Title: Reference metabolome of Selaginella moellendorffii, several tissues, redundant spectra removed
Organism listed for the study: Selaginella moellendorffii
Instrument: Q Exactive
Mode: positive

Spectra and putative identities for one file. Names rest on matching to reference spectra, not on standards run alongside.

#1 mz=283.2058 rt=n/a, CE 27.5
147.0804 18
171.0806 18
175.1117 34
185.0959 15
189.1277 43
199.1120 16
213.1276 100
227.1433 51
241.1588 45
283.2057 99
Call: Ion formula C20H27O+; adduct and structure open.
Peak formulas, by exact mass: 147.0804 C10H11O+ (loss of C10H16); 171.0806 C12H11O+ (loss of C8H16); 175.1117 C12H15O+ (loss of C8H12); 185.0959 C13H13O+ (loss of C7H14); 189.1277 C13H17O+ (loss of C7H10); 199.1120 C14H15O+ (loss of C6H12); 213.1276 C15H17O+ (loss of C5H10); 227.1433 C16H19O+ (loss of C4H8); 241.1588 C17H21O+ (loss of C3H6); 283.2057 C20H27O+ (precursor)

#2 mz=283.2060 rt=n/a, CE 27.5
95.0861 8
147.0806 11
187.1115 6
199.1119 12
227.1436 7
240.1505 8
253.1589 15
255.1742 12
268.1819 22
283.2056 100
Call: Ion formula C20H27O+; adduct and structure open.
Peak formulas, by exact mass: 95.0861 C7H11+ (loss of C13H16O); 147.0806 C10H11O+ (loss of C10H16); 187.1115 C13H15O+ (loss of C7H12); 199.1119 C14H15O+ (loss of C6H12); 227.1436 C16H19O+ (loss of C4H8); 240.1505 C17H20O+•; 253.1589 C18H21O+ (loss of C2H6); 255.1742 C18H23O+ (loss of C2H4); 268.1819 C19H24O+•; 283.2056 C20H27O+ (precursor)

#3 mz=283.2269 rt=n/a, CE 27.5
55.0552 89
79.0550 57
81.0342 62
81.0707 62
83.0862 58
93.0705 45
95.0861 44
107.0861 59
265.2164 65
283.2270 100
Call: Ion formula C17H31O3+; adduct and structure open.
Peak formulas, by exact mass: 55.0552 C4H7+; 79.0550 C6H7+; 81.0342 C5H5O+; 81.0707 C6H9+; 83.0862 C6H11+; 93.0705 C7H9+ (loss of C10H22O3); 95.0861 C7H11+ (loss of C10H20O3); 107.0861 C8H11+ (loss of C9H20O3); 265.2164 C17H29O2+ (loss of H2O); 283.2270 C17H31O3+ (precursor)

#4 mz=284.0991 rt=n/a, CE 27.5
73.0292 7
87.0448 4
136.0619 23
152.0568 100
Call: Ion C10H14N5O5+, likely [M+H]+ of C10H13N5O5; structure open. Likely class: Purine nucleosides.
Possible structures for C10H13N5O5 [M+H]+ (probability): Guanosine, Nc1nc2c(ncn2C2OC(CO)C(O)C2O)c(=O)[nH]1 0.41; not listed 0.59
Peak formulas, by exact mass: 73.0292 C3H5O2+; 136.0619 C5H6N5+ (loss of C5H8O5); 152.0568 C5H6N5O+ (loss of C5H8O4)

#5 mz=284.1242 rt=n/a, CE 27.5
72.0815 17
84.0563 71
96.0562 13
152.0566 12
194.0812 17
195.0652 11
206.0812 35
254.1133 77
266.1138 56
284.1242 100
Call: Ion C12H18N3O5+, likely [M+H]+ of C12H17N3O5; structure open.
Possible structures for C12H17N3O5 [M+H]+ (probability): Cyclopetide 2, O=C(O)CCC1N=C(O)C2CCCN2C(=O)CN=C1O 0.19; not listed 0.81
Peak formulas, by exact mass: 72.0815 C4H10N+; 84.0563 C3H6N3+; 96.0562 C4H6N3+ (loss of C8H12O5); 152.0566 C4H10NO5+ (loss of C8H8N2); 194.0812 C10H12NO3+ (loss of C2H6N2O2); 195.0652 C10H11O4+ (loss of C2H7N3O); 206.0812 C11H12NO3+ (loss of CH6N2O2); 254.1133 C11H16N3O4+ (loss of CH2O); 266.1138 C12H16N3O4+ (loss of H2O); 284.1242 C12H18N3O5+ (precursor)

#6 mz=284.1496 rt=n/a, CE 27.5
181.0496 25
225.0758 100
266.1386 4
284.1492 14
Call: Ion C14H22NO5+, likely [M]+ of C14H22NO5; structure open. Likely class: Benzene and substituted derivatives.
Possible structures for C14H22NO5 [M]+ (probability): COc1cc(C(=O)OCC[N+](C)(C)C)cc(OC)c1O (in silico) 0.23; not listed 0.77
Peak formulas, by exact mass: 181.0496 C9H9O4+ (loss of C5H13NO); 225.0758 C11H13O5+ (loss of C3H9N); 284.1492 C14H22NO5+ (precursor)

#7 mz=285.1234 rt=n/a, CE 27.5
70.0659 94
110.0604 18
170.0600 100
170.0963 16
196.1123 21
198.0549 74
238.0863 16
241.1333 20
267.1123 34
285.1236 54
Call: Ion C16H17N2O3+, likely [M+H]+ of C16H16N2O3; structure open.
Peak formulas, by exact mass: 70.0659 C4H8N+; 110.0604 C6H8NO+ (loss of C10H9NO2); 170.0600 C11H8NO+ (loss of C5H9NO2); 170.0963 C12H12N+ (loss of C4H5NO3); 196.1123 C14H14N+ (loss of C2H3NO3); 198.0549 C12H8NO2+ (loss of C4H9NO); 238.0863 C15H12NO2+ (loss of CH5NO); 241.1333 C15H17N2O+ (loss of CO2); 267.1123 C16H15N2O2+ (loss of H2O); 285.1236 C16H17N2O3+ (precursor)

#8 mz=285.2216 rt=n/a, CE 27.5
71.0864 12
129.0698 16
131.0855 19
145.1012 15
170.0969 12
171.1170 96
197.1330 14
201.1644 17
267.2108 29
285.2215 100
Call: Ion formula C20H29O+; adduct and structure open.
Peak formulas, by exact mass: 71.0864 C5H11+; 129.0698 C10H9+ (loss of C10H20O); 131.0855 C10H11+ (loss of C10H18O); 145.1012 C11H13+ (loss of C9H16O); 171.1170 C13H15+ (loss of C7H14O); 197.1330 C15H17+ (loss of C5H12O); 201.1644 C15H21+ (loss of C5H8O); 267.2108 C20H27+ (loss of H2O); 285.2215 C20H29O+ (precursor)

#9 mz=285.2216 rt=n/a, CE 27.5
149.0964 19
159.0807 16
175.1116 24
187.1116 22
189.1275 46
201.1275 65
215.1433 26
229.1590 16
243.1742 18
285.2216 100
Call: Ion formula C20H29O+; adduct and structure open. Likely class: Prenol lipids.
Peak formulas, by exact mass: 149.0964 C10H13O+ (loss of C10H16); 159.0807 C11H11O+ (loss of C9H18); 175.1116 C12H15O+ (loss of C8H14); 187.1116 C13H15O+ (loss of C7H14); 189.1275 C13H17O+ (loss of C7H12); 201.1275 C14H17O+ (loss of C6H12); 215.1433 C15H19O+ (loss of C5H10); 229.1590 C16H21O+ (loss of C4H8); 243.1742 C17H23O+ (loss of C3H6); 285.2216 C20H29O+ (precursor)

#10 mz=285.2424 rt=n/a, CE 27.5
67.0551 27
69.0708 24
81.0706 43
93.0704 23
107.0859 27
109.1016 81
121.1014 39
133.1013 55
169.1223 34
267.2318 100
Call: Ion C17H33O3+, likely [M+H]+ of C17H32O3; structure open.
Peak formulas, by exact mass: 67.0551 C5H7+; 69.0708 C5H9+; 81.0706 C6H9+; 93.0704 C7H9+ (loss of C10H24O3); 107.0859 C8H11+ (loss of C9H22O3); 109.1016 C8H13+ (loss of C9H20O3); 121.1014 C9H13+ (loss of C8H20O3); 133.1013 C10H13+ (loss of C7H20O3); 169.1223 C10H17O2+ (loss of C7H16O); 267.2318 C17H31O2+ (loss of H2O)

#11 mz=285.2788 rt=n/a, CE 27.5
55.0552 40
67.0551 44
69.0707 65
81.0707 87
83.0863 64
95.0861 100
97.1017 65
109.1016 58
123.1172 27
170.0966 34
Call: Ion formula C18H37O2+; adduct and structure open. Likely class: Fatty Acyls.
Peak formulas, by exact mass: 55.0552 C4H7+; 67.0551 C5H7+; 69.0707 C5H9+; 81.0707 C6H9+; 83.0863 C6H11+; 95.0861 C7H11+ (loss of C11H26O2); 97.1017 C7H13+ (loss of C11H24O2); 109.1016 C8H13+ (loss of C10H24O2); 123.1172 C9H15+ (loss of C9H22O2)

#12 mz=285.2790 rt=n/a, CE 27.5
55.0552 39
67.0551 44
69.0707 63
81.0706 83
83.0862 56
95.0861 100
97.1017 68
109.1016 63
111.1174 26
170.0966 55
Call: Ion formula C18H37O2+; adduct and structure open. Likely class: Fatty Acyls.
Peak formulas, by exact mass: 55.0552 C4H7+; 67.0551 C5H7+; 69.0707 C5H9+; 81.0706 C6H9+; 83.0862 C6H11+; 95.0861 C7H11+ (loss of C11H26O2); 97.1017 C7H13+ (loss of C11H24O2); 109.1016 C8H13+ (loss of C10H24O2); 111.1174 C8H15+ (loss of C10H22O2)

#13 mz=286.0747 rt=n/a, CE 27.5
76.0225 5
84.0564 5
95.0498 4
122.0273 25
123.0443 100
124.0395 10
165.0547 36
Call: Ion C12H16NO5S+, likely [M+H]+ of C12H15NO5S; structure open. Likely class: Carboxylic acids and derivatives.
Possible structures for C12H15NO5S [M+H]+ (probability): O=C(O)C(CS)NC(Cc1ccc(O)cc1)C(=O)O 0.13; NC(CSC(CC(=O)O)c1ccc(O)cc1)C(=O)O (in silico) 0.13; not listed 0.74
Peak formulas, by exact mass: 76.0225 C2H6NS+; 95.0498 C6H7O+ (loss of C6H9NO4S); 122.0273 C3H8NO2S+ (loss of C9H8O3); 123.0443 C7H7O2+ (loss of C5H9NO3S); 124.0395 C6H6NO2+ (loss of C6H10O3S); 165.0547 C9H9O3+ (loss of C3H7NO2S)

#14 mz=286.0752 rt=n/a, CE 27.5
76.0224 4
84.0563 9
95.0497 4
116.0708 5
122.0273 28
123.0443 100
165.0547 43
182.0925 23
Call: Ion C12H16NO5S+, likely [M+H]+ of C12H15NO5S; structure open. Likely class: Carboxylic acids and derivatives.
Possible structures for C12H15NO5S [M+H]+ (probability): O=C(O)C(CS)NC(Cc1ccc(O)cc1)C(=O)O 0.13; NC(CSC(CC(=O)O)c1ccc(O)cc1)C(=O)O (in silico) 0.13; not listed 0.74
Peak formulas, by exact mass: 76.0224 C2H6NS+; 95.0497 C6H7O+ (loss of C6H9NO4S); 116.0708 C5H10NO2+ (loss of C7H6O3S); 122.0273 C3H8NO2S+ (loss of C9H8O3); 123.0443 C7H7O2+ (loss of C5H9NO3S); 165.0547 C9H9O3+ (loss of C3H7NO2S)

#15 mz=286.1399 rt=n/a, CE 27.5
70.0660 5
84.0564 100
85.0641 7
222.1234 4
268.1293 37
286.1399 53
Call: Ion C12H20N3O5+; neutral C12H19N3O5, RDBE 5; structure open.
Peak formulas, by exact mass: 70.0660 C4H8N+; 84.0564 C3H6N3+; 85.0641 C5H9O+; 268.1293 C12H18N3O4+ (loss of H2O); 286.1399 C12H20N3O5+ (precursor)

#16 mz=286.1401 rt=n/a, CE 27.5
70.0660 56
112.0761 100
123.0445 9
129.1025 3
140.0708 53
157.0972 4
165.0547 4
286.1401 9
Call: Ion C12H20N3O5+, likely [M+H]+ of C12H19N3O5; structure open. Likely class: Carboxylic acids and derivatives.
Possible structures for C12H19N3O5 [M+H]+ (probability): CC(=O)N1CCCC1C(=O)NC(CCC(N)=O)C(=O)O (in silico) 0.15; not listed 0.85
Peak formulas, by exact mass: 70.0660 C4H8N+; 112.0761 C6H10NO+ (loss of C6H10N2O4); 123.0445 C7H7O2+ (loss of C5H13N3O3); 140.0708 C7H10NO2+ (loss of C5H10N2O3); 286.1401 C12H20N3O5+ (precursor)

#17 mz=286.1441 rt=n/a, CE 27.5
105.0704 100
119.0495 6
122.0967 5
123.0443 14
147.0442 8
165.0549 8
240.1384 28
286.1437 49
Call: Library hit: O=C(O)C(Cc1ccc(O)cc1)NCCc1ccccc1; C17H19NO3; [M+H]+.
Peak formulas, by exact mass: 105.0704 C8H9+ (piece *CCc1ccccc1); 119.0495 C8H7O+ (loss of C9H13NO2); 122.0967 C8H12N+ (piece *NCCc1ccccc1); 123.0443 C7H7O2+ (loss of C10H13NO); 147.0442 C9H7O2+ (loss of C8H13NO); 165.0549 C9H9O3+ (piece *C(Cc1ccc(O)cc1)C(=O)O); 240.1384 C16H18NO+ (loss of CH2O2); 286.1437 C17H20NO3+ (precursor)

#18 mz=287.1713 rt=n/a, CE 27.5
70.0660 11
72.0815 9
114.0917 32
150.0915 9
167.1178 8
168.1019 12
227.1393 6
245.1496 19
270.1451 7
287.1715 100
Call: Ion formula C12H23N4O4+; adduct and structure open.
Peak formulas, by exact mass: 70.0660 C4H8N+; 72.0815 C4H10N+; 114.0917 C6H12NO+ (loss of C6H11N3O3); 150.0915 C9H12NO+ (loss of C3H11N3O3); 167.1178 C9H15N2O+ (loss of C3H8N2O3); 168.1019 C9H14NO2+ (loss of C3H9N3O2); 227.1393 C11H19N2O3+ (loss of CH4N2O); 245.1496 C11H21N2O4+ (loss of CH2N2); 270.1451 C12H20N3O4+ (loss of NH3); 287.1715 C12H23N4O4+ (precursor)

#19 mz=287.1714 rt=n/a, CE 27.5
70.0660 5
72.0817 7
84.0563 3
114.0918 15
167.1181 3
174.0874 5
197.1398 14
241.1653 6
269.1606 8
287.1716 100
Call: Ion C12H23N4O4+, likely [M+H]+ of C12H22N4O4; structure open.
Peak formulas, by exact mass: 70.0660 C4H8N+; 72.0817 C4H10N+; 84.0563 C3H6N3+; 114.0918 C6H12NO+ (loss of C6H11N3O3); 167.1181 C9H15N2O+ (loss of C3H8N2O3); 174.0874 C6H12N3O3+ (loss of C6H11NO); 197.1398 C9H17N4O+ (loss of C3H6O3); 269.1606 C12H21N4O3+ (loss of H2O); 287.1716 C12H23N4O4+ (precursor)

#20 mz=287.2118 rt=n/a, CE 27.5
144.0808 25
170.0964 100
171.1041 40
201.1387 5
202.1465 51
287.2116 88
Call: Ion formula C18H27N2O+; adduct and structure open. Likely class: Indoles and derivatives.
Peak formulas, by exact mass: 144.0808 C10H10N+ (loss of C8H17NO); 170.0964 C12H12N+ (loss of C6H15NO); 171.1041 C12H13N+•; 201.1387 C13H17N2+ (loss of C5H10O); 202.1465 C13H18N2+•; 287.2116 C18H27N2O+ (precursor)

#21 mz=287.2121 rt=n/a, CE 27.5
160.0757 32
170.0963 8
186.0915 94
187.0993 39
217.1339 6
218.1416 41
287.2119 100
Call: Ion formula C18H27N2O+; adduct and structure open.
Peak formulas, by exact mass: 160.0757 C10H10NO+ (loss of C8H17N); 170.0963 C12H12N+ (loss of C6H15NO); 186.0915 C12H12NO+ (loss of C6H15N); 187.0993 C12H13NO+•; 217.1339 C13H17N2O+ (loss of C5H10); 218.1416 C13H18N2O+•; 287.2119 C18H27N2O+ (precursor)

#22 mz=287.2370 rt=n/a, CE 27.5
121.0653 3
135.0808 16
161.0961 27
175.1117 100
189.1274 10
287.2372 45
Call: Ion formula C20H31O+; adduct and structure open. Likely class: Prenol lipids.
Possible structures (probability): Leubethanol, CC(C)=CCCC(C)C1CCC(C)c2c(O)cc(C)cc21 as [M+H]+ 0.26; 7-Hydroxyerogorgiaene, CC(C)=CCCC(C)C1CCC(C)c2cc(O)c(C)cc21 as [M+H]+ 0.25; CC(C)=CCCCC1CCC(C)c2c1cc(C)c(C)c2O as [M+H]+ 0.15; Cc1cc(O)c2c(c1)C(C(C)CCCC(C)(C)O)CCC2C as [M+H-H2O]+ 0.06; not listed 0.28
Peak formulas, by exact mass: 135.0808 C9H11O+ (loss of C11H20); 161.0961 C11H13O+ (loss of C9H18); 175.1117 C12H15O+ (loss of C8H16); 189.1274 C13H17O+ (loss of C7H14); 287.2372 C20H31O+ (precursor)

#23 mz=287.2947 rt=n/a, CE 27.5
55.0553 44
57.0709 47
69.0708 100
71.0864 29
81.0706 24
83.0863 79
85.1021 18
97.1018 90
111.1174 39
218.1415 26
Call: Ion C18H39O2+, likely [M+H]+ of C18H38O2; structure open. Likely class: Fatty Acyls.
Peak formulas, by exact mass: 55.0553 C4H7+; 57.0709 C4H9+; 69.0708 C5H9+; 71.0864 C5H11+; 81.0706 C6H9+; 83.0863 C6H11+; 85.1021 C6H13+; 97.1018 C7H13+ (loss of C11H26O2); 111.1174 C8H15+ (loss of C10H24O2)

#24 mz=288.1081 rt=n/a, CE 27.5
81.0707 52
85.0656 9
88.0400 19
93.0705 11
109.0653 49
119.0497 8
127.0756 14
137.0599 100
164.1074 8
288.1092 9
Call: Ion C12H18NO7+, likely [M+H]+ of C12H17NO7; structure open.
Peak formulas, by exact mass: 81.0707 C6H9+; 85.0656 C5H9O+; 88.0400 C3H6NO2+; 93.0705 C7H9+ (loss of C5H9NO7); 109.0653 C7H9O+ (loss of C5H9NO6); 119.0497 C8H7O+ (loss of C4H11NO6); 127.0756 C7H11O2+ (loss of C5H7NO5); 137.0599 C8H9O2+ (loss of C4H9NO5); 164.1074 C10H14NO+ (loss of C2H4O6); 288.1092 C12H18NO7+ (precursor)

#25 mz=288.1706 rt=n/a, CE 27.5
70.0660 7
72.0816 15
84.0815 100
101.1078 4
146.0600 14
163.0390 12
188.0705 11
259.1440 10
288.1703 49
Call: Ion C16H22N3O2+, likely [M+H]+ of C16H21N3O2; structure open.
Peak formulas, by exact mass: 70.0660 C4H8N+; 72.0816 C4H10N+; 84.0815 C5H10N+; 101.1078 C5H13N2+ (loss of C11H9NO2); 146.0600 C9H8NO+ (loss of C7H14N2O); 188.0705 C11H10NO2+ (loss of C5H12N2); 259.1440 C15H19N2O2+ (loss of CH3N); 288.1703 C16H22N3O2+ (precursor)

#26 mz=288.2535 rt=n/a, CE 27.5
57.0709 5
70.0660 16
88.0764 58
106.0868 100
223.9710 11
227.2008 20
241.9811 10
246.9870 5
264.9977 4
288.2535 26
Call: Lauryl diethanolamide, C16H33NO3, [M+H]+, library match (level 2). SMILES CCCCCCCCCCCC(=O)N(CCO)CCO Chain, branch and double-bond positions are not determined. Class: Lipids and lipid-like molecules / Fatty Acyls.
Peak formulas, by exact mass: 57.0709 C4H9+; 70.0660 C4H8N+; 88.0764 C4H10NO+; 106.0868 C4H12NO2+ (loss of C12H22O); 227.2008 C14H27O2+ (loss of C2H7NO); 288.2535 C16H34NO3+ (precursor)

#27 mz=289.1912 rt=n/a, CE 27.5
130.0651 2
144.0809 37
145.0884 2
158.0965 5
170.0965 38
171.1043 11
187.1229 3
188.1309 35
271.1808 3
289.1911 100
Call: Ion C17H25N2O2+, likely [M+H]+ of C17H24N2O2; structure open. Likely class: Indoles and derivatives.
Peak formulas, by exact mass: 130.0651 C9H8N+ (loss of C8H17NO2); 144.0809 C10H10N+ (loss of C7H15NO2); 158.0965 C11H12N+ (loss of C6H13NO2); 170.0965 C12H12N+ (loss of C5H13NO2); 171.1043 C12H13N+•; 187.1229 C12H15N2+ (loss of C5H10O2); 188.1309 C12H16N2+•; 271.1808 C17H23N2O+ (loss of H2O); 289.1911 C17H25N2O2+ (precursor)

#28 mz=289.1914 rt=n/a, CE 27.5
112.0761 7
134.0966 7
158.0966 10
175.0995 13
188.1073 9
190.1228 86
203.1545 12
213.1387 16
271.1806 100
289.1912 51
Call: Ion C17H25N2O2+, likely [M+H]+ of C17H24N2O2; structure open.
Peak formulas, by exact mass: 112.0761 C6H10NO+ (loss of C11H15NO); 134.0966 C9H12N+ (loss of C8H13NO2); 158.0966 C11H12N+ (loss of C6H13NO2); 175.0995 C11H13NO+•; 188.1073 C12H14NO+ (loss of C5H11NO); 190.1228 C12H16NO+ (loss of C5H9NO); 203.1545 C13H19N2+ (loss of C4H6O2); 213.1387 C14H17N2+ (loss of C3H8O2); 271.1806 C17H23N2O+ (loss of H2O); 289.1912 C17H25N2O2+ (precursor)

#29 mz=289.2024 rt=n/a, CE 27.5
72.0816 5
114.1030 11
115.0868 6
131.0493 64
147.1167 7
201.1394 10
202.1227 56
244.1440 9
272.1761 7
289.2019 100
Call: Ion C16H25N4O+, likely [M+H]+ of C16H24N4O; structure open.
Possible structures for C16H24N4O [M+H]+ (probability): CCNC(=N)NCCCCNC(=O)C=Cc1ccccc1 (in silico) 0.14; not listed 0.86
Peak formulas, by exact mass: 72.0816 C4H10N+; 114.1030 C5H12N3+ (loss of C11H13NO); 115.0868 C5H11N2O+ (loss of C11H14N2); 131.0493 C9H7O+ (loss of C7H18N4); 147.1167 C11H15+ (loss of C5H10N4O); 201.1394 C13H17N2+ (loss of C3H8N2O); 202.1227 C13H16NO+ (loss of C3H9N3); 244.1440 C14H18N3O+ (loss of C2H7N); 272.1761 C16H22N3O+ (loss of NH3); 289.2019 C16H25N4O+ (precursor)

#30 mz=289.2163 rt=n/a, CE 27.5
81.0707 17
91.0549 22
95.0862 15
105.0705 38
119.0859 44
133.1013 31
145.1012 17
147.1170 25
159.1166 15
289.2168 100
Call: Ion formula C19H29O2+; adduct and structure open.
Peak formulas, by exact mass: 81.0707 C6H9+; 91.0549 C7H7+ (loss of C12H22O2); 95.0862 C7H11+ (loss of C12H18O2); 105.0705 C8H9+ (loss of C11H20O2); 119.0859 C9H11+ (loss of C10H18O2); 133.1013 C10H13+ (loss of C9H16O2); 145.1012 C11H13+ (loss of C8H16O2); 147.1170 C11H15+ (loss of C8H14O2); 159.1166 C12H15+ (loss of C7H14O2); 289.2168 C19H29O2+ (precursor)

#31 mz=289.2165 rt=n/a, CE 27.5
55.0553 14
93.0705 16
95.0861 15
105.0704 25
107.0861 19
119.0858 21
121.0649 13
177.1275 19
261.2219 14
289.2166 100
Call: Ion formula C19H29O2+; adduct and structure open.
Peak formulas, by exact mass: 55.0553 C4H7+; 93.0705 C7H9+ (loss of C12H20O2); 95.0861 C7H11+ (loss of C12H18O2); 105.0704 C8H9+ (loss of C11H20O2); 107.0861 C8H11+ (loss of C11H18O2); 119.0858 C9H11+ (loss of C10H18O2); 121.0649 C8H9O+ (loss of C11H20O); 177.1275 C12H17O+ (loss of C7H12O); 261.2219 C18H29O+ (loss of CO); 289.2166 C19H29O2+ (precursor)

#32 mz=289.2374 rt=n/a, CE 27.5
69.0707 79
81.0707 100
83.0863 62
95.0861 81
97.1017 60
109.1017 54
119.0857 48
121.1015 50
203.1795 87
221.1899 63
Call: Ion C16H33O4+, likely [M+H]+ of C16H32O4; structure open.
Peak formulas, by exact mass: 69.0707 C5H9+; 81.0707 C6H9+; 83.0863 C6H11+; 95.0861 C7H11+ (loss of C9H22O4); 97.1017 C7H13+ (loss of C9H20O4); 109.1017 C8H13+ (loss of C8H20O4); 119.0857 C9H11+ (loss of C7H22O4); 121.1015 C9H13+ (loss of C7H20O4); 203.1795 C15H23+ (loss of CH10O4); 221.1899 C15H25O+ (loss of CH8O3)

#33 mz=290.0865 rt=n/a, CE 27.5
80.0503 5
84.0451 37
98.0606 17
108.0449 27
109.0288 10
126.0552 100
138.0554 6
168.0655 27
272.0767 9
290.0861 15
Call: Tentative composition C11H16NO8+.
Peak formulas, by exact mass: 80.0503 C5H6N+; 84.0451 C4H6NO+; 98.0606 C5H8NO+ (loss of C6H8O7); 108.0449 C6H6NO+ (loss of C5H10O7); 109.0288 C6H5O2+ (loss of C5H11NO6); 126.0552 C6H8NO2+ (loss of C5H8O6); 138.0554 C7H8NO2+ (loss of C4H8O6); 168.0655 C8H10NO3+ (loss of C3H6O5); 272.0767 C11H14NO7+ (loss of H2O); 290.0861 C11H16NO8+ (precursor)

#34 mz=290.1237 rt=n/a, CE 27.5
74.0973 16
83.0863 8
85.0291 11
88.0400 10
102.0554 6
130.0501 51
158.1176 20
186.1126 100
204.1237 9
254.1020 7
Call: Tentative composition C12H20NO7+. Likely class: Carboxylic acids and derivatives.
Peak formulas, by exact mass: 74.0973 C4H12N+; 83.0863 C6H11+; 85.0291 C4H5O2+; 88.0400 C3H6NO2+; 102.0554 C4H8NO2+ (loss of C8H12O5); 130.0501 C5H8NO3+ (loss of C7H12O4); 158.1176 C8H16NO2+ (loss of C4H4O5); 186.1126 C9H16NO3+ (loss of C3H4O4); 204.1237 C9H18NO4+ (loss of C3H2O3); 254.1020 C12H16NO5+ (loss of 2 H2O)

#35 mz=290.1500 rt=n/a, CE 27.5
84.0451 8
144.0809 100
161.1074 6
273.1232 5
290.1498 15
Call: Ion C15H20N3O3+, likely [M+H]+ of C15H19N3O3; structure open.
Possible structures for C15H19N3O3 [M+H]+ (probability): 2-amino-5-[2-(1H-indol-3-yl)ethylamino]-5-oxopentanoic acid, NC(CCC(=O)NCCc1c[nH]c2ccccc12)C(=O)O (in silico) 0.21; not listed 0.79
Peak formulas, by exact mass: 84.0451 C4H6NO+; 144.0809 C10H10N+ (loss of C5H10N2O3); 161.1074 C10H13N2+ (loss of C5H7NO3); 273.1232 C15H17N2O3+ (loss of NH3); 290.1498 C15H20N3O3+ (precursor)

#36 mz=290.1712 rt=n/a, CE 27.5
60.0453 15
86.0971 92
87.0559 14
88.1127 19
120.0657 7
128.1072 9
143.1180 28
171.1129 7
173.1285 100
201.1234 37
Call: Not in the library, but it fragments like Ser-Ile (CCC(C)C(NC(=O)C(N)CO)C(=O)O) offset by +71.0371 = +C3H5NO. That gives C12H23N3O5 ([M+H]+). Treat the relationship as a lead only.
Peak formulas, by exact mass: 60.0453 C2H6NO+; 86.0971 C5H12N+; 87.0559 C3H7N2O+; 120.0657 C4H10NO3+ (loss of C8H14N2O2); 128.1072 C7H14NO+ (loss of C5H10N2O4); 143.1180 C7H15N2O+ (loss of C5H9NO4); 171.1129 C8H15N2O2+ (loss of C4H9NO3); 173.1285 C8H17N2O2+ (loss of C4H7NO3); 201.1234 C9H17N2O3+ (loss of C3H7NO2)

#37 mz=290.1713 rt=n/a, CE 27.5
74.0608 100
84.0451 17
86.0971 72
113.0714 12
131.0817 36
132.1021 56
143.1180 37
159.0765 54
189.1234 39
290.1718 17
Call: Ion C12H24N3O5+, likely [M+H]+ of C12H23N3O5; structure open. Likely class: Carboxylic acids and derivatives.
Possible structures for C12H23N3O5 [M+H]+ (probability): Thr-Gly-Leu, CC(C)CC(NC(=O)CNC(=O)C(N)C(C)O)C(=O)O 0.29; Thr-Gly-Ile, CCC(C)C(NC(=O)CNC(=O)C(N)C(C)O)C(=O)O 0.13; not listed 0.58
Peak formulas, by exact mass: 74.0608 C3H8NO+; 84.0451 C4H6NO+; 86.0971 C5H12N+; 113.0714 C5H9N2O+ (loss of C7H15NO4); 131.0817 C5H11N2O2+ (loss of C7H13NO3); 132.1021 C6H14NO2+ (loss of C6H10N2O3); 143.1180 C7H15N2O+ (loss of C5H9NO4); 159.0765 C6H11N2O3+ (loss of C6H13NO2); 189.1234 C8H17N2O3+ (loss of C4H7NO2); 290.1718 C12H24N3O5+ (precursor)

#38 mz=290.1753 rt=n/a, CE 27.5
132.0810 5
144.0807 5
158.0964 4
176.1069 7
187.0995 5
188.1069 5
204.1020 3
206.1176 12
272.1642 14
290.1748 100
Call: Ion formula C17H24NO3+; adduct and structure open.
Peak formulas, by exact mass: 132.0810 C9H10N+ (loss of C8H14O3); 144.0807 C10H10N+ (loss of C7H14O3); 158.0964 C11H12N+ (loss of C6H12O3); 176.1069 C11H14NO+ (loss of C6H10O2); 187.0995 C12H13NO+•; 188.1069 C12H14NO+ (loss of C5H10O2); 204.1020 C12H14NO2+ (loss of C5H10O); 206.1176 C12H16NO2+ (loss of C5H8O); 272.1642 C17H22NO2+ (loss of H2O); 290.1748 C17H24NO3+ (precursor)
